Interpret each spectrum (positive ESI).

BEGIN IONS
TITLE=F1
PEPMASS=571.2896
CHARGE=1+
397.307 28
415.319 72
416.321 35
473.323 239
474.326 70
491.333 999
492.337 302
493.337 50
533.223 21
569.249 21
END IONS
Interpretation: C27H48NaO9S+; most likely C27H48O9S as [M+Na]+. No structure assigned. Confidence 0.99. Retention time: 4.4 min.
Annotated peaks: 415.319 = C25H44NaO3+ | 473.323 = C27H46NaO5+ (H2O4S lost) | 491.333 = C27H48NaO6+ (SO3 lost)
Ranked candidates for C27H48O9S [M+Na]+: 5beta-scymnol sulfate, CC(CCC(O)C(CO)COS(=O)(=O)O)C1CCC2C3C(O)CC4CC(O)CCC4(C)C3CC(O)C12C: 30% | something else: 70%

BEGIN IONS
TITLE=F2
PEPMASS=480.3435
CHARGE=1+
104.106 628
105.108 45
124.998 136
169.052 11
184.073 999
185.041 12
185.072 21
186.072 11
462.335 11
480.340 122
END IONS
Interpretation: C24H51NO6P+; most likely C24H50NO6P as [M+H]+. No structure assigned. Confidence 0.99. Retention time: 5.6 min.
Annotated peaks: 104.106 = C5H14NO+ | 124.998 = C2H6O4P+ | 184.073 = C5H15NO4P+ | 480.340 = precursor

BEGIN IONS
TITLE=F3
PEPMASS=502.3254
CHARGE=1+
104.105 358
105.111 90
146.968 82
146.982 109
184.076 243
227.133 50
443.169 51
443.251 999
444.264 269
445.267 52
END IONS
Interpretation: [M+Na]+ of C24H50NO6P. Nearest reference: LPC O-16:1; the fit is partial. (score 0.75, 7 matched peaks). Retention time: 5.8 min.
Annotated peaks: 104.105 = C5H14NO+ | 146.982 = C2H5NaO4P+ | 443.251 = C21H41NaO6P+ (C3H9N lost)

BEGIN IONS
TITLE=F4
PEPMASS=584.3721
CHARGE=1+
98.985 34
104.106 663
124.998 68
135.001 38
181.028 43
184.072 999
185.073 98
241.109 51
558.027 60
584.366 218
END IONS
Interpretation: Lipid: LPC 23:5 (C31H54NO7P, [M+H]+). Retention time: 5.7 min.
Annotated peaks: 104.106 = C5H14NO+ | 124.998 = C2H6O4P+ | 184.072 = C5H15NO4P+ | 584.366 = precursor

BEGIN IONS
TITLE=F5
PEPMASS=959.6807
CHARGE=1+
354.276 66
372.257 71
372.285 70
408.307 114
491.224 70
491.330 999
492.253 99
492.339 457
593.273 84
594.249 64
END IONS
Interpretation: C54H96NaO12+; most likely C27H48O6 as [2M+Na]+. No structure assigned. Class: Steroids and steroid derivatives. This ion alone may not settle the call. Confidence 0.92. Retention time: 4.6 min.

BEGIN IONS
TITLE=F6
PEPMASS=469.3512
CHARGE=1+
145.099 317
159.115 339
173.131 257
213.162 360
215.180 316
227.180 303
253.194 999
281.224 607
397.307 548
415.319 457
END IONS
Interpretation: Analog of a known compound (CC(CCC(O)CCO)C1CCC2C3C(O)CC4CC(O)CCC4(C)C3CC(O)C12C); mass difference +30.0106, +CH2O. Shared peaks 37, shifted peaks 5. Ion C27H49O6+, neutral C27H48O6. Retention time: 4.5 min.
Annotated peaks: 173.131 = C13H17+ | 213.162 = C16H21+ | 215.180 = C16H23+ | 227.180 = C17H23+ | 253.194 = C19H25+ | 397.307 = C27H41O2+ (H8O4 lost) | 415.319 = C27H43O3+ (3 H2O lost)

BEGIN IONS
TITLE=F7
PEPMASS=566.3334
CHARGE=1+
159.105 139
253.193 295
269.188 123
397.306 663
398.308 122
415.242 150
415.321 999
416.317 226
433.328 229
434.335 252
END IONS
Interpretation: Composition C27H52NO9S+; not identified further. Confidence 0.97. Retention time: 4.6 min.
Annotated peaks: 253.193 = C19H25+ | 269.188 = C19H25O+ | 415.321 = C24H47O3S+

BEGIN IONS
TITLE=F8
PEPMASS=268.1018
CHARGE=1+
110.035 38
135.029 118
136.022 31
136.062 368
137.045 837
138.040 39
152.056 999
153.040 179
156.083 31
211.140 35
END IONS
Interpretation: C10H14N5O4+; most likely C10H13N5O4 as [M+H]+. No structure assigned. Confidence 0.95. Retention time: 0.4 min.
Annotated peaks: 135.029 = C5H3N4O+ | 136.062 = C5H6N5+ | 137.045 = C5H5N4O+ | 152.056 = C5H6N5O+ | 153.040 = C5H5N4O2+
Ranked candidates for C10H13N5O4 [M+H]+: 2'-Deoxyguanosine, N=c1nc(O)c2ncn(C3CC(O)C(CO)O3)c2[nH]1: 14% | something else: 86%

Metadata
Source given for the study: animalia
MS platform: maXis
Preparation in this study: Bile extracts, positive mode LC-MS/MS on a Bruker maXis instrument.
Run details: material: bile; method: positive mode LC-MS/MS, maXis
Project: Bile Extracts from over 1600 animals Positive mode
Tags: Bile Acids, Animals, Bile Salts
